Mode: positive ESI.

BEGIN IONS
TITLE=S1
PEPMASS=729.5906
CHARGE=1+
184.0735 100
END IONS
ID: [M+H]+ of SM 36:2;O2, C41H81N2O6P (rule-based lipid annotation).
Annotated peaks: 184.0735 = C5H15NO4P+

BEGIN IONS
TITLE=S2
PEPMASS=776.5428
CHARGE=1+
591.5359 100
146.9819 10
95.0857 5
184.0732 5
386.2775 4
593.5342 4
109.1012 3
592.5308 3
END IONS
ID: Ion formula C41H79NO10P+; adduct and structure open. Class: Glycerophospholipids. Confidence 0.99.
Annotated peaks: 95.0857 = C7H11+; 184.0732 = C5H15NO4P+; 591.5359 = C38H71O4+ (loss of C3H8NO6P)

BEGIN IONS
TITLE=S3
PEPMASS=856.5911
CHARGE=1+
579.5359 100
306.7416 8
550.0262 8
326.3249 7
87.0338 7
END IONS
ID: [M+NH4]+ of PI 34:0, C43H83O13P (rule-based lipid annotation).
Annotated peaks: 579.5359 = C37H71O4+

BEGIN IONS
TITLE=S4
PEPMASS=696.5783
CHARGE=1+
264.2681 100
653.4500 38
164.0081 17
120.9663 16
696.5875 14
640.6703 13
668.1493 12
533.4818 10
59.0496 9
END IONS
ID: Ion formula C41H78NO7+; adduct and structure open. Confidence 0.93.
Annotated peaks: 59.0496 = C3H7O+; 264.2681 = C18H34N+; 533.4818 = C34H63NO3+•

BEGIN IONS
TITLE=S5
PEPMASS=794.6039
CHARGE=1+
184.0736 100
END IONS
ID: C46H85NO7P+; most likely C46H84NO7P as [M+H]+. No structure assigned. Class: Glycerophospholipids. Confidence 0.96.
Annotated peaks: 184.0736 = C5H15NO4P+

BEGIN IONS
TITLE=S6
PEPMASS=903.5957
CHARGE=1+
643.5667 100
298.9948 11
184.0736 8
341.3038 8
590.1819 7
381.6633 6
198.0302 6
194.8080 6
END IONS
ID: [M+H]+ of PI 39:3, C48H87O13P. Confidence 0.91.
Annotated peaks: 298.9948 = C11H8O8P+; 341.3038 = C21H41O3+; 643.5667 = C42H75O4+

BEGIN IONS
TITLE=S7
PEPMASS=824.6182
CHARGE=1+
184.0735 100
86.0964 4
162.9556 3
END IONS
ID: Ion formula C47H87NO8P+; adduct and structure open. Class: Glycerophospholipids. Confidence 0.99.
Annotated peaks: 86.0964 = C5H12N+; 184.0735 = C5H15NO4P+

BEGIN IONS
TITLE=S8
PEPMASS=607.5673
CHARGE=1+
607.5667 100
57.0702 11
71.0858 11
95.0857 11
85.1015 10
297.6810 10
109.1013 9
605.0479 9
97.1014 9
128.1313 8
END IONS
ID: Ion formula C39H75O4+; adduct and structure open. Class: Glycerolipids. Confidence 0.97.
Annotated peaks: 57.0702 = C4H9+; 71.0858 = C5H11+; 85.1015 = C6H13+; 95.0857 = C7H11+; 97.1014 = C7H13+; 109.1013 = C8H13+; 607.5667 = C39H75O4+ (precursor)

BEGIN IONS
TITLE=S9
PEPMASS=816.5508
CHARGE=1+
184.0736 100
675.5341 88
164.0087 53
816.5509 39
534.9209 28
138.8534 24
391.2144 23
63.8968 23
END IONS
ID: Ion formula C45H80NNaO8P+; adduct and structure open. Class: Glycerophospholipids. Another ion of the same compound would help confirm this. Confidence 0.94.
Annotated peaks: 164.0087 = C2H8NNaO4P+; 391.2144 = C25H29NO3+•; 816.5509 = C45H80NNaO8P+ (precursor)

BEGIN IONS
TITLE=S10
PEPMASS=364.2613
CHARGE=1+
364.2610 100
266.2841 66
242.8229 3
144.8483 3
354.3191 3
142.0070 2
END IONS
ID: Ion formula C18H39NO4P+; adduct and structure open. Confidence 0.92.
Annotated peaks: 266.2841 = C18H36N+ (loss of H3PO4); 364.2610 = C18H39NO4P+ (precursor)

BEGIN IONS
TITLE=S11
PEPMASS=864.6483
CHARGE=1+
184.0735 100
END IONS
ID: C50H91NO8P+; most likely C50H90NO8P as [M+H]+. No structure assigned. Class: Glycerophospholipids. Confidence 0.92.
Annotated peaks: 184.0735 = C5H15NO4P+

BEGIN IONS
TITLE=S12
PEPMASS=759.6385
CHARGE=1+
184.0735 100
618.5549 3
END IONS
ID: [M+H]+ of SM 38:1;O2, C43H87N2O6P (rule-based lipid annotation).
Annotated peaks: 184.0735 = C5H15NO4P+

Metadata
Species: Homo sapiens
Mass spectrometer: Thermo Q Exactive Orbitrap
Sample metadata: material: LNCaP AI cells; strain: LNCaP AI; extract: butanol-methanol (1:1); method: positive polarity, reversed-phase C18; chromatography: Reversed phase; Acquity CSH C18 (100 x 2.1mm, 1.7um)
Data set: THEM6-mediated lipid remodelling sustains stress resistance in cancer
